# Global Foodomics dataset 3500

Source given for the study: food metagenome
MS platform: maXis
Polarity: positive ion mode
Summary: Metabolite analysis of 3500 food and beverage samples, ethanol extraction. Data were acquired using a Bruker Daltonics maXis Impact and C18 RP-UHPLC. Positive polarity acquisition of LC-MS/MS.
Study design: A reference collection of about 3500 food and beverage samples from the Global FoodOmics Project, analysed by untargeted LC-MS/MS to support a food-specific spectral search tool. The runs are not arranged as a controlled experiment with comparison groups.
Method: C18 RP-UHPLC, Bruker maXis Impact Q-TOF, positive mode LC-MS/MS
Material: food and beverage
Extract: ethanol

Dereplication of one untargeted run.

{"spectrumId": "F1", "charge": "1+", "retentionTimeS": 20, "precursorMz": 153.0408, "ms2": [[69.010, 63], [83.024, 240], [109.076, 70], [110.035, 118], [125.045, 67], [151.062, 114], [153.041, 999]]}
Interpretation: Ion C5H5N4O2+, likely [M+H]+ of C5H4N4O2; structure open. Confidence 0.96.
Peak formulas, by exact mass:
  m/z 153.041 C5H5N4O2+ precursor
  m/z 125.045 C4H5N4O+ (loss of CO)
  m/z 110.035 C4H4N3O+ (loss of HNCO)
  m/z 83.024 C3H3N2O+ (loss of C2H2N2O)
Structure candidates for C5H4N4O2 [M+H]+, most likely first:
  5-hydroxy-1H-triazolo[1,5-a]pyrimidin-7-one, O=c1cc(O)nc2cn[nH]n12 9%
  5-amino-6H-[1,3]oxazolo[4,5-d]pyrimidin-7-one, Nc1nc2ncoc2c(=O)[nH]1 6%
  5-amino-6H-[1,3]oxazolo[5,4-d]pyrimidin-7-one, Nc1nc2ocnc2c(=O)[nH]1 4%
  3-hydroxy-7H-purin-6-one, O=c1ncn(O)c2nc[nH]c12 4%
  not listed 77%

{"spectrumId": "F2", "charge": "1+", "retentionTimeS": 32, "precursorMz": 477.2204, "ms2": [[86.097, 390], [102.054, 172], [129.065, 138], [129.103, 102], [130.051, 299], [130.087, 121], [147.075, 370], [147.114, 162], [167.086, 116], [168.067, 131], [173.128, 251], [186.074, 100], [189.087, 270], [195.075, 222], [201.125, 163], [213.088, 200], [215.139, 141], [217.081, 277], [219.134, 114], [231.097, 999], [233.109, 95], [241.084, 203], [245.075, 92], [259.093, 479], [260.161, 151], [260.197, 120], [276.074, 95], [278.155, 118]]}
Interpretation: Ion C19H33N4O10+, likely [M+H]+ of C19H32N4O10; structure open. Confidence 0.93.
Peak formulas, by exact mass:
  m/z 260.197 C12H26N3O3+
  m/z 260.161 C11H22N3O4+
  m/z 259.093 C10H15N2O6+
  m/z 241.084 C13H11N3O2+•
  m/z 231.097 C9H15N2O5+
  m/z 219.134 C9H19N2O4+
  m/z 217.081 C8H13N2O5+
  m/z 215.139 C10H19N2O3+
  m/z 213.088 C9H13N2O4+
  m/z 201.125 C12H15N3+•
  m/z 189.087 C7H13N2O4+
  m/z 173.128 C8H17N2O2+
  m/z 167.086 C13H11+
  m/z 147.114 C6H15N2O2+
  m/z 129.103 C6H13N2O+
  m/z 129.065 C5H9N2O2+
  m/z 102.054 C4H8NO2+
  m/z 86.097 C5H12N+

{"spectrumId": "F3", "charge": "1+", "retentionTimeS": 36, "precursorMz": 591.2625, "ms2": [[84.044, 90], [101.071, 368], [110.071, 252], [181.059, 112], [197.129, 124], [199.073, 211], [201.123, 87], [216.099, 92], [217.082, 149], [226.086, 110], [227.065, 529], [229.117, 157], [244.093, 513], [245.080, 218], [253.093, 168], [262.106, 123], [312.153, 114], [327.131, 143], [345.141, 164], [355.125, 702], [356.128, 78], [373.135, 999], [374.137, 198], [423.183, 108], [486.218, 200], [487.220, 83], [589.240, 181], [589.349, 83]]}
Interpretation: Ion C23H39N6O12+, likely [M+H]+ of C23H38N6O12; structure open. Likely class: Polypeptides. Confidence 0.98.
Peak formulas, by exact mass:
  m/z 486.218 C20H32N5O9+
  m/z 423.183 C14H27N6O9+
  m/z 345.141 C13H21N4O7+
  m/z 327.131 C13H19N4O6+
  m/z 262.106 C12H14N4O3+•
  m/z 253.093 C10H13N4O4+
  m/z 245.080 C14H13O4+
  m/z 244.093 C9H14N3O5+
  m/z 229.117 C8H15N5O3+•
  m/z 227.065 C7H9N5O4+•
  m/z 226.086 C14H12NO2+
  m/z 217.082 C8H13N2O5+
  m/z 201.123 C9H17N2O3+
  m/z 199.073 C9H7N6+
  m/z 197.129 C10H17N2O2+
  m/z 181.059 C6H7N5O2+•
  m/z 110.071 C5H8N3+
  m/z 101.071 C4H9N2O+
  m/z 84.044 C4H6NO+
Structure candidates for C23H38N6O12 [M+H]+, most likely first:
  CCC(C)C(NC(=O)C(CCC(N)=O)NC(=O)C(CC(=O)O)NC(=O)C(N)CCC(=O)O)C(=O)NC(CO)C(=O)O (in silico) 11%
  not listed 89%

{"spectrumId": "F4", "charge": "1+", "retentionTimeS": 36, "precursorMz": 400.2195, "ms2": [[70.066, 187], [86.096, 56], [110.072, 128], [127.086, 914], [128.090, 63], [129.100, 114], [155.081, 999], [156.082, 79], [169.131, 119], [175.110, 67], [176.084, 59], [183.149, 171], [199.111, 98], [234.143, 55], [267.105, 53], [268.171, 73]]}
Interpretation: Ion C17H30N5O6+, likely [M+H]+ of C17H29N5O6; structure open. Likely class: Polypeptides. Confidence 0.98.
Peak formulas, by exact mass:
  m/z 199.111 C14H15O+
  m/z 183.149 C10H19N2O+
  m/z 155.081 C7H11N2O2+
  m/z 127.086 C6H11N2O+
  m/z 110.072 C5H8N3+
  m/z 86.096 C5H12N+
  m/z 70.066 C4H8N+
Structure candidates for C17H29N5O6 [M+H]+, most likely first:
  CC(C)CC(NC(=O)C1CCCN1C(=O)CN)C(=O)NC(CC(N)=O)C(=O)O (in silico) 7%
  CCC(C)C(NC(=O)C1CCCN1C(=O)CN)C(=O)NC(CC(N)=O)C(=O)O (in silico) 3%
  not listed 90%

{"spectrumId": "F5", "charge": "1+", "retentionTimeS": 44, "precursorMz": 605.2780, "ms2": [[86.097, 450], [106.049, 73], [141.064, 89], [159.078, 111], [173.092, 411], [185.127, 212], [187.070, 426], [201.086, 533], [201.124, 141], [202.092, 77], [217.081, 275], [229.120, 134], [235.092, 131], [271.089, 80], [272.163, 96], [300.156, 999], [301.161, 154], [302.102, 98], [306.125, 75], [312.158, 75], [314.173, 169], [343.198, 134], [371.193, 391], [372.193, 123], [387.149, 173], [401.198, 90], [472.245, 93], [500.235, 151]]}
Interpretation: Ion C24H41N6O12+, likely [M+H]+ of C24H40N6O12; structure open. Likely class: Polypeptides. Confidence 0.98.
Peak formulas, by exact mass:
  m/z 500.235 C21H34N5O9+
  m/z 401.198 C12H29N6O9+
  m/z 371.193 C16H27N4O6+
  m/z 343.198 C15H27N4O5+
  m/z 306.125 C6H20N5O9+
  m/z 235.092 C8H15N2O6+
  m/z 229.120 C11H13N6+
  m/z 217.081 C6H11N5O4+•
  m/z 201.124 C9H17N2O3+
  m/z 201.086 C8H13N2O4+
  m/z 187.070 C5H9N5O3+•
  m/z 173.092 C7H13N2O3+
  m/z 159.078 C9H9N3+•
  m/z 86.097 C5H12N+

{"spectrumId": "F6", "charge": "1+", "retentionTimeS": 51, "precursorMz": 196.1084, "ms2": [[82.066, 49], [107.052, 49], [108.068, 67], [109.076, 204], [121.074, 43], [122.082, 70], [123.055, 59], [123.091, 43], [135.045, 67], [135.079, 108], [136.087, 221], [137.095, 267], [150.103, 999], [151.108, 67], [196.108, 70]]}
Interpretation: Ion C9H14N3O2+, likely [M+H]+ of C9H13N3O2; structure open. Confidence 0.98.
Peak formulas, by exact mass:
  m/z 196.108 C9H14N3O2+ precursor
  m/z 150.103 C8H12N3+ (loss of CH2O2)
  m/z 137.095 C7H11N3+•
  m/z 136.087 C7H10N3+ (loss of C2H4O2)
  m/z 135.079 C7H9N3+•
  m/z 123.091 C7H11N2+ (loss of C2H3NO2)
  m/z 123.055 C6H7N2O+ (loss of C3H7NO)
  m/z 109.076 C6H9N2+ (loss of C3H5NO2)

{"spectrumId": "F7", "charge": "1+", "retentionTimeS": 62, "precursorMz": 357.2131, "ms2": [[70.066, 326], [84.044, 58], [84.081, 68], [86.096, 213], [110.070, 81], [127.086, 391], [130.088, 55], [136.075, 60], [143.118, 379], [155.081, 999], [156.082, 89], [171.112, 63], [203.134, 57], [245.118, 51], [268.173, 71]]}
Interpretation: Ion C16H29N4O5+, likely [M+H]+ of C16H28N4O5; structure open. Likely class: Polypeptides. Confidence 0.94.
Peak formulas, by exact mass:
  m/z 171.112 C8H15N2O2+
  m/z 155.081 C7H11N2O2+
  m/z 143.118 C7H15N2O+
  m/z 136.075 C8H10NO+
  m/z 127.086 C6H11N2O+
  m/z 86.096 C5H12N+
  m/z 84.081 C5H10N+
  m/z 84.044 C4H6NO+
  m/z 70.066 C4H8N+
Structure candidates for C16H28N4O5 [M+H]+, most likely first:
  CCC(C)C(NC(=O)CNC(=O)C1CCCN1)C(=O)NC(C)C(=O)O (in silico) 8%
  CC(C)CC(NC(=O)CNC(=O)C1CCCN1)C(=O)NC(C)C(=O)O (in silico) 3%
  not listed 89%

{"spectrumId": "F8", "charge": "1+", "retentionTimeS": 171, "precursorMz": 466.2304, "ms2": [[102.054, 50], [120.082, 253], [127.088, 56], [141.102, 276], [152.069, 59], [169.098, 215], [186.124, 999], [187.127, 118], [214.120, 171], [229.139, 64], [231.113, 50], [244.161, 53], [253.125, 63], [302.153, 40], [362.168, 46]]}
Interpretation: Ion C21H32N5O7+, likely [M+H]+ of C21H31N5O7; structure open. Likely class: Polypeptides. Confidence 0.97.
Peak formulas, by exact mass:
  m/z 362.168 C13H24N5O7+
  m/z 231.113 C13H15N2O2+
  m/z 186.124 C8H16N3O2+
  m/z 169.098 C8H13N2O2+
  m/z 141.102 C7H13N2O+
  m/z 120.082 C8H10N+
Structure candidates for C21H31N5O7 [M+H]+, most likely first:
  CC(C)C(NC(=O)C(N)CC(N)=O)C(=O)NC(Cc1ccccc1)C(=O)NC(CO)C(=O)O (in silico) 21%
  not listed 79%

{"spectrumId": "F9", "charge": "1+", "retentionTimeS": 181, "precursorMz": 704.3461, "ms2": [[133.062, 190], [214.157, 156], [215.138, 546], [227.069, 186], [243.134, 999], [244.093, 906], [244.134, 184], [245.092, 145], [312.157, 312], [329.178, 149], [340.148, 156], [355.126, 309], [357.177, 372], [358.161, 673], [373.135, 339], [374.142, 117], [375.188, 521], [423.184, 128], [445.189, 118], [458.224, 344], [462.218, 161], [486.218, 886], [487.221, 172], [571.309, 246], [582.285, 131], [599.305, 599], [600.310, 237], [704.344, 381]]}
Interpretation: Ion C29H50N7O13+, likely [M+H]+ of C29H49N7O13; structure open. Confidence 0.96.
Peak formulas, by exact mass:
  m/z 704.344 C29H50N7O13+ precursor
  m/z 599.305 C26H43N6O10+
  m/z 582.285 C24H44N3O13+
  m/z 445.189 C13H29N6O11+
  m/z 375.188 C15H27N4O7+
  m/z 357.177 C15H25N4O6+
  m/z 355.126 C14H19N4O7+
  m/z 329.178 C9H25N6O7+
  m/z 245.092 C13H13N2O3+
  m/z 244.134 C15H18NO2+
  m/z 244.093 C9H14N3O5+
  m/z 227.069 C12H9N3O2+•
  m/z 215.138 C10H19N2O3+

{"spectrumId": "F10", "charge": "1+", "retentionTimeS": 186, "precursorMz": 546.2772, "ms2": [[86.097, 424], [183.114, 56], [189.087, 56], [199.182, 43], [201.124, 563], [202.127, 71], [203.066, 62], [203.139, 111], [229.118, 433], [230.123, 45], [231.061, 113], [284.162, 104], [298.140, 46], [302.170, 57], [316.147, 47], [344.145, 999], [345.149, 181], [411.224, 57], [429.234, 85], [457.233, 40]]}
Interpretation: Ion C23H40N5O10+, likely [M+H]+ of C23H39N5O10; structure open. Likely class: Polypeptides. Confidence 0.99.
Peak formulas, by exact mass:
  m/z 429.234 C19H33N4O7+
  m/z 344.145 C14H22N3O7+
  m/z 316.147 C8H22N5O8+
  m/z 302.170 C13H24N3O5+
  m/z 298.140 C13H20N3O5+
  m/z 231.061 C8H11N2O6+
  m/z 229.118 C10H17N2O4+
  m/z 203.139 C9H19N2O3+
  m/z 203.066 C7H11N2O5+
  m/z 201.124 C9H17N2O3+
  m/z 189.087 C7H13N2O4+
  m/z 183.114 C9H15N2O2+
  m/z 86.097 C5H12N+

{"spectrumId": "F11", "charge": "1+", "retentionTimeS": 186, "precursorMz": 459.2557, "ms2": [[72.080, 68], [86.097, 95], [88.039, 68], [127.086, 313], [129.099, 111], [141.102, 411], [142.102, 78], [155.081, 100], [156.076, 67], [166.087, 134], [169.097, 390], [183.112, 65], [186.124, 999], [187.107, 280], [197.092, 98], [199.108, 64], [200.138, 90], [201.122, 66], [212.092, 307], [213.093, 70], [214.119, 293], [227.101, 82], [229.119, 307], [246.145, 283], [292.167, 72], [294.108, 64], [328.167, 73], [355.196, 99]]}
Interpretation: Ion C19H35N6O7+, likely [M+H]+ of C19H34N6O7; structure open. Likely class: Polypeptides. Confidence 0.92.
Peak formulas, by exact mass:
  m/z 328.167 C18H22N3O3+
  m/z 246.145 C10H20N3O4+
  m/z 214.119 C9H16N3O3+
  m/z 212.092 C10H14NO4+
  m/z 200.138 C9H18N3O2+
  m/z 199.108 C9H15N2O3+
  m/z 197.092 C9H13N2O3+
  m/z 187.107 C8H15N2O3+
  m/z 186.124 C8H16N3O2+
  m/z 183.112 C9H15N2O2+
  m/z 169.097 C8H13N2O2+
  m/z 166.087 C9H12NO2+
  m/z 156.076 C6H10N3O2+
  m/z 155.081 C7H11N2O2+
  m/z 141.102 C7H13N2O+
  m/z 127.086 C6H11N2O+
  m/z 88.039 C3H6NO2+
  m/z 86.097 C5H12N+
Structure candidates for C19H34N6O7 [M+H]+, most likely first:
  CC(C)CC(NC(=O)C(CC(N)=O)NC(=O)C(NC(=O)C(N)CC(N)=O)C(C)C)C(=O)O (in silico) 7%
  CCC(C)C(NC(=O)C(CC(N)=O)NC(=O)C(NC(=O)C(N)CC(N)=O)C(C)C)C(=O)O (in silico) 5%
  not listed 88%

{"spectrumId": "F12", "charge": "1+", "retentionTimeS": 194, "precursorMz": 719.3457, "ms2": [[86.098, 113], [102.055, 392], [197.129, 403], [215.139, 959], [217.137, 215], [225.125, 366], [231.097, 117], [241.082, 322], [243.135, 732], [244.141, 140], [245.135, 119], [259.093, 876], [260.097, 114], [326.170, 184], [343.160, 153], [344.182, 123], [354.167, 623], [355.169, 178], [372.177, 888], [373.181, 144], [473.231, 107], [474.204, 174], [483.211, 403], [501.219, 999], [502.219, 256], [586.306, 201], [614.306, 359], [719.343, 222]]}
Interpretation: Ion C30H51N6O14+, likely [M+H]+ of C30H50N6O14; structure open. Likely class: Polypeptides. Confidence 0.94.
Peak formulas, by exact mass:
  m/z 719.343 C30H51N6O14+ precursor
  m/z 474.204 C15H32N5O12+
  m/z 372.177 C16H26N3O7+
  m/z 354.167 C16H24N3O6+
  m/z 344.182 C15H26N3O6+
  m/z 326.170 C15H24N3O5+
  m/z 245.135 C8H17N6O3+
  m/z 231.097 C9H15N2O5+
  m/z 215.139 C10H19N2O3+
  m/z 197.129 C10H17N2O2+
  m/z 102.055 C4H8NO2+

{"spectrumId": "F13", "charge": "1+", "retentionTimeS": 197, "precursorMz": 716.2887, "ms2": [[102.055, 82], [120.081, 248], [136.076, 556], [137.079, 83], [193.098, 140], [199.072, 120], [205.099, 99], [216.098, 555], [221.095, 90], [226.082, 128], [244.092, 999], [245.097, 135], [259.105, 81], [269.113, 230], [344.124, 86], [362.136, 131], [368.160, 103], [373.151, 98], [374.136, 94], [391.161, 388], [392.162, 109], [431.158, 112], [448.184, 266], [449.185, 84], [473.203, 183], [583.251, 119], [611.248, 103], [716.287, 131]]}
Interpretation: Ion C32H42N7O12+, likely [M+H]+ of C32H41N7O12; structure open. Confidence 0.92.
Peak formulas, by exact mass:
  m/z 716.287 C32H42N7O12+ precursor
  m/z 611.248 C29H35N6O9+
  m/z 373.151 C18H21N4O5+
  m/z 368.160 C20H22N3O4+
  m/z 269.113 C12H17N2O5+
  m/z 244.092 C9H14N3O5+
  m/z 226.082 C9H12N3O4+
  m/z 216.098 C8H14N3O4+
  m/z 136.076 C8H10NO+
  m/z 120.081 C8H10N+
  m/z 102.055 C4H8NO2+
Structure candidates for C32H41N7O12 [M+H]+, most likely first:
  NC(=O)CC(N)C(=O)NC(CCC(=O)O)C(=O)NC(Cc1ccccc1)C(=O)NCC(=O)NC(Cc1ccc(O)cc1)C(=O)NC(CO)C(=O)O (in silico) 20%
  not listed 80%

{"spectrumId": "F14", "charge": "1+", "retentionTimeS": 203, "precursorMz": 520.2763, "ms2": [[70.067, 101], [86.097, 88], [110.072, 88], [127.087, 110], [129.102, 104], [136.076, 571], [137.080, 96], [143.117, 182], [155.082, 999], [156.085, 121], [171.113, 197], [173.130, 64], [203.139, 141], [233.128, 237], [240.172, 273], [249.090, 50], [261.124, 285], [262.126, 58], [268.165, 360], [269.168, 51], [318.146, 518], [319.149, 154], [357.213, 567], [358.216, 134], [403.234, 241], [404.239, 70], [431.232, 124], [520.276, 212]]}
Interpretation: Ion C25H38N5O7+, likely [M+H]+ of C25H37N5O7; structure open. Likely class: Polypeptides. Confidence 0.97.
Peak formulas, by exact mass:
  m/z 520.276 C25H38N5O7+ precursor
  m/z 403.234 C21H31N4O4+
  m/z 357.213 C16H29N4O5+
  m/z 268.165 C13H22N3O3+
  m/z 261.124 C14H17N2O3+
  m/z 233.128 C13H17N2O2+
  m/z 203.139 C9H19N2O3+
  m/z 171.113 C8H15N2O2+
  m/z 155.082 C7H11N2O2+
  m/z 143.117 C7H15N2O+
  m/z 136.076 C8H10NO+
  m/z 129.102 C6H13N2O+
  m/z 127.087 C6H11N2O+
  m/z 86.097 C5H12N+
Structure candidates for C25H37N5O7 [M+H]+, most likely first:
  CC(C)CC(NC(=O)CNC(=O)C1CCCN1C(=O)C(N)Cc1ccc(O)cc1)C(=O)NC(C)C(=O)O (in silico) 11%
  CCC(C)C(NC(=O)CNC(=O)C1CCCN1C(=O)C(N)Cc1ccc(O)cc1)C(=O)NC(C)C(=O)O (in silico) 5%
  not listed 84%

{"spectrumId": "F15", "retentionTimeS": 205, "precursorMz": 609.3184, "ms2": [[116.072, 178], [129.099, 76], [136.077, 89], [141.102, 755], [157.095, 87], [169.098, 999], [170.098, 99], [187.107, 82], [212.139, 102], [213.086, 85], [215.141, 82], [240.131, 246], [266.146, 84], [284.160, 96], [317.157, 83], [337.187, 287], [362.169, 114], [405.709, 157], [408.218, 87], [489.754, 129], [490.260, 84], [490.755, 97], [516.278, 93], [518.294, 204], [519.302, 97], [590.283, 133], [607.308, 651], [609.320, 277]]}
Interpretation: No confident match or formula.

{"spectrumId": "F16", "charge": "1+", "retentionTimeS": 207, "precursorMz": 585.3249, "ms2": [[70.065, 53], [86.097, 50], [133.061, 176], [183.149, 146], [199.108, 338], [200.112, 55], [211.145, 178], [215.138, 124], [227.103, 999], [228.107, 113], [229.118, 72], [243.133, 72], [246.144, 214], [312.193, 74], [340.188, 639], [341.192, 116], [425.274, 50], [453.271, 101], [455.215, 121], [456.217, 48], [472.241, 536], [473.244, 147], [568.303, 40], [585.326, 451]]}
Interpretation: Ion C26H45N6O9+, likely [M+H]+ of C26H44N6O9; structure open. Confidence 1.00.
Peak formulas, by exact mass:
  m/z 585.326 C26H45N6O9+ precursor
  m/z 453.271 C22H37N4O6+
  m/z 312.193 C15H26N3O4+
  m/z 246.144 C10H20N3O4+
  m/z 243.133 C11H19N2O4+
  m/z 229.118 C10H17N2O4+
  m/z 215.138 C10H19N2O3+
  m/z 199.108 C9H15N2O3+
  m/z 183.149 C10H19N2O+
  m/z 133.061 C4H9N2O3+
  m/z 86.097 C5H12N+
  m/z 70.065 C4H8N+
Structure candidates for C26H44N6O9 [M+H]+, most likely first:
  CCC(C)C(N)C(=O)N1CCCC1C(=O)NC(CCC(=O)O)C(=O)NC(C(=O)NC(CC(N)=O)C(=O)O)C(C)CC (in silico) 11%
  CCC(C)C(N)C(=O)N1CCCC1C(=O)NC(CCC(=O)O)C(=O)NC(CC(C)C)C(=O)NC(CC(N)=O)C(=O)O (in silico) 4%
  not listed 85%

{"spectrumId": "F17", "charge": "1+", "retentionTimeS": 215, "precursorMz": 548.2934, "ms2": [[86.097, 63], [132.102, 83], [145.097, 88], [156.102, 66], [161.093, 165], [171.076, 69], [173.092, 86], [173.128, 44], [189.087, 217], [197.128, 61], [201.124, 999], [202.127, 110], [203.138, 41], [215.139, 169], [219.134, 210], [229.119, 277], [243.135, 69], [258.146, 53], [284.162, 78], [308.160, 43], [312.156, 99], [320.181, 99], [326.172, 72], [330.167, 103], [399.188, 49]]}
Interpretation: Ion C23H42N5O10+, likely [M+H]+ of C23H41N5O10; structure open. Confidence 0.97.
Peak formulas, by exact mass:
  m/z 399.188 C17H27N4O7+
  m/z 330.167 C14H24N3O6+
  m/z 326.172 C15H24N3O5+
  m/z 320.181 C13H26N3O6+
  m/z 312.156 C14H22N3O5+
  m/z 308.160 C15H22N3O4+
  m/z 258.146 C11H20N3O4+
  m/z 229.119 C10H17N2O4+
  m/z 219.134 C9H19N2O4+
  m/z 215.139 C10H19N2O3+
  m/z 201.124 C9H17N2O3+
  m/z 197.128 C10H17N2O2+
  m/z 189.087 C7H13N2O4+
  m/z 173.128 C8H17N2O2+
  m/z 173.092 C7H13N2O3+
  m/z 171.076 C7H11N2O3+
  m/z 161.093 C6H13N2O3+
  m/z 156.102 C8H14NO2+
  m/z 145.097 C6H13N2O2+
  m/z 132.102 C6H14NO2+
  m/z 86.097 C5H12N+

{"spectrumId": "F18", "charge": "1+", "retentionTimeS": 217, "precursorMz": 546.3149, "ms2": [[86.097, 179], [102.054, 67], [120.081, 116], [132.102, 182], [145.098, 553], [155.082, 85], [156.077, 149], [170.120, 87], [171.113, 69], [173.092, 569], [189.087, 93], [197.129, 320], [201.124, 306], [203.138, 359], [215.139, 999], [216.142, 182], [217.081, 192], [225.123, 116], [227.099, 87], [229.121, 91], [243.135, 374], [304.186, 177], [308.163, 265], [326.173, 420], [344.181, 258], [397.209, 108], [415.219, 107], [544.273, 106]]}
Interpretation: Ion C24H44N5O9+, likely [M+H]+ of C24H43N5O9; structure open. Likely class: Carboxylic acids and derivatives. Confidence 0.94.
Peak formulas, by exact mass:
  m/z 415.219 C18H31N4O7+
  m/z 397.209 C18H29N4O6+
  m/z 344.181 C15H26N3O6+
  m/z 326.173 C17H26O6+•
  m/z 308.163 C17H24O5+•
  m/z 304.186 C13H26N3O5+
  m/z 243.135 C11H19N2O4+
  m/z 227.099 C5H15N4O6+
  m/z 225.123 C11H17N2O3+
  m/z 217.081 C8H13N2O5+
  m/z 215.139 C10H19N2O3+
  m/z 203.138 C9H19N2O3+
  m/z 201.124 C9H17N2O3+
  m/z 197.129 C10H17N2O2+
  m/z 189.087 C7H13N2O4+
  m/z 173.092 C7H13N2O3+
  m/z 171.113 C8H15N2O2+
  m/z 156.077 C6H10N3O2+
  m/z 155.082 C7H11N2O2+
  m/z 145.098 C6H13N2O2+
  m/z 132.102 C6H14NO2+
  m/z 120.081 C8H10N+
  m/z 102.054 C4H8NO2+
  m/z 86.097 C5H12N+

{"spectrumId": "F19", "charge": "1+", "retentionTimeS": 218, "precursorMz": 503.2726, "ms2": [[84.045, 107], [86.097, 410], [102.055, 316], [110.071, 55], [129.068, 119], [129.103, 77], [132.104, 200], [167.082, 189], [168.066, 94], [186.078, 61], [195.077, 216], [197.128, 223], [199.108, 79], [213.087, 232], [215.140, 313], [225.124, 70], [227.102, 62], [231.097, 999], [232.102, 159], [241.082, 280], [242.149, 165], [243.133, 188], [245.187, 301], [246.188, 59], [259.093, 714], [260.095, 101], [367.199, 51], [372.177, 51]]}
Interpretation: Ion C22H39N4O9+, likely [M+H]+ of C22H38N4O9; structure open. Confidence 0.99.
Peak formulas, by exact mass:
  m/z 372.177 C16H26N3O7+
  m/z 259.093 C10H15N2O6+
  m/z 245.187 C12H25N2O3+
  m/z 243.133 C11H19N2O4+
  m/z 241.082 C10H13N2O5+
  m/z 231.097 C9H15N2O5+
  m/z 227.102 C10H15N2O4+
  m/z 225.124 C11H17N2O3+
  m/z 213.087 C9H13N2O4+
  m/z 199.108 C9H15N2O3+
  m/z 197.128 C10H17N2O2+
  m/z 195.077 C9H11N2O3+
  m/z 168.066 C8H10NO3+
  m/z 167.082 C8H11N2O2+
  m/z 129.103 C6H13N2O+
  m/z 110.071 C5H8N3+
  m/z 102.055 C4H8NO2+
  m/z 86.097 C5H12N+
  m/z 84.045 C4H6NO+

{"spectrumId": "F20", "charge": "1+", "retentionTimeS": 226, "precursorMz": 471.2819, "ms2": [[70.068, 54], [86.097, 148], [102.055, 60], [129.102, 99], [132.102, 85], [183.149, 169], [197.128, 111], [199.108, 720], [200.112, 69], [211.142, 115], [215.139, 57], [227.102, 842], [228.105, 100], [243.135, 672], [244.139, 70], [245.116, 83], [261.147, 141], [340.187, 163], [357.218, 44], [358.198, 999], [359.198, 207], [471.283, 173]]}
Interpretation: Ion C22H39N4O7+, likely [M+H]+ of C22H38N4O7; structure open. Confidence 0.99.
Peak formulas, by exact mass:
  m/z 471.283 C22H39N4O7+ precursor
  m/z 358.198 C16H28N3O6+
  m/z 357.218 C21H29N2O3+
  m/z 340.187 C16H26N3O5+
  m/z 261.147 C14H19N3O2+•
  m/z 243.135 C11H19N2O4+
  m/z 227.102 C10H15N2O4+
  m/z 215.139 C10H19N2O3+
  m/z 199.108 C9H15N2O3+
  m/z 197.128 C10H17N2O2+
  m/z 183.149 C10H19N2O+
  m/z 132.102 C6H14NO2+
  m/z 129.102 C6H13N2O+
  m/z 102.055 C4H8NO2+
  m/z 86.097 C5H12N+

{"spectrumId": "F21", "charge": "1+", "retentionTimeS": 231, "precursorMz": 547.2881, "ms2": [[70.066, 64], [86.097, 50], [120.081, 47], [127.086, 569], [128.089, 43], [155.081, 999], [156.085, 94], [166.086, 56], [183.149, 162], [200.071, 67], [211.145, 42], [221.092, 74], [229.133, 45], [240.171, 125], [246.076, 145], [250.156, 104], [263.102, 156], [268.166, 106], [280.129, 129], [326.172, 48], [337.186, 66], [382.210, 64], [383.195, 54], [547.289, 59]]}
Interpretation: Ion C26H39N6O7+, likely [M+H]+ of C26H38N6O7; structure open. Likely class: Polypeptides. Confidence 0.92.
Peak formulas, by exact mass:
  m/z 547.289 C26H39N6O7+ precursor
  m/z 337.186 C16H25N4O4+
  m/z 326.172 C15H24N3O5+
  m/z 280.129 C13H18N3O4+
  m/z 268.166 C13H22N3O3+
  m/z 263.102 C13H15N2O4+
  m/z 250.156 C13H20N3O2+
  m/z 240.171 C12H22N3O2+
  m/z 229.133 C14H17N2O+
  m/z 221.092 C11H13N2O3+
  m/z 200.071 C12H10NO2+
  m/z 183.149 C10H19N2O+
  m/z 166.086 C9H12NO2+
  m/z 155.081 C7H11N2O2+
  m/z 127.086 C6H11N2O+
  m/z 120.081 C8H10N+
  m/z 86.097 C5H12N+
Structure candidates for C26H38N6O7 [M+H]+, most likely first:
  CC(C)CC(NC(=O)C1CCCN1C(=O)CN)C(=O)NC(CC(N)=O)C(=O)NC(Cc1ccccc1)C(=O)O (in silico) 15%
  not listed 85%

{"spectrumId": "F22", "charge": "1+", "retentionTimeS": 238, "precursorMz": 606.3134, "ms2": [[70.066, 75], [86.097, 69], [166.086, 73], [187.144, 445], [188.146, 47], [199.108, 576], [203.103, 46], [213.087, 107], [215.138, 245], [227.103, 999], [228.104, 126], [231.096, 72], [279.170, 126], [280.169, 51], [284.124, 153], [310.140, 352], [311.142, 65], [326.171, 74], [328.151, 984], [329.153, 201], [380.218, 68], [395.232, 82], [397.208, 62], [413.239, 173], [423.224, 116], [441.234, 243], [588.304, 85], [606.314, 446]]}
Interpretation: Ion C29H44N5O9+, likely [M+H]+ of C29H43N5O9; structure open. Confidence 0.99.
Peak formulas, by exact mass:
  m/z 606.314 C29H44N5O9+ precursor
  m/z 588.304 C29H42N5O8+ (loss of H2O)
  m/z 441.234 C20H33N4O7+
  m/z 423.224 C20H31N4O6+
  m/z 413.239 C19H33N4O6+
  m/z 397.208 C18H29N4O6+
  m/z 395.232 C24H31N2O3+
  m/z 380.218 C19H30N3O5+
  m/z 328.151 C14H22N3O6+
  m/z 326.171 C15H24N3O5+
  m/z 310.140 C14H20N3O5+
  m/z 284.124 C12H18N3O5+
  m/z 280.169 C19H22NO+
  m/z 279.170 C15H23N2O3+
  m/z 227.103 C10H15N2O4+
  m/z 215.138 C10H19N2O3+
  m/z 213.087 C9H13N2O4+
  m/z 203.103 C8H15N2O4+
  m/z 199.108 C9H15N2O3+
  m/z 187.144 C9H19N2O2+
  m/z 166.086 C9H12NO2+
  m/z 86.097 C5H12N+
  m/z 70.066 C4H8N+
Structure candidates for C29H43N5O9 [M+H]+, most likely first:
  CCC(C)C(NC(=O)C(NC(=O)C(CCC(=O)O)NC(=O)C1CCCN1)C(C)O)C(=O)NC(Cc1ccccc1)C(=O)O (in silico) 11%
  CC(C)CC(NC(=O)C(NC(=O)C(CCC(=O)O)NC(=O)C1CCCN1)C(C)O)C(=O)NC(Cc1ccccc1)C(=O)O (in silico) 5%
  not listed 84%
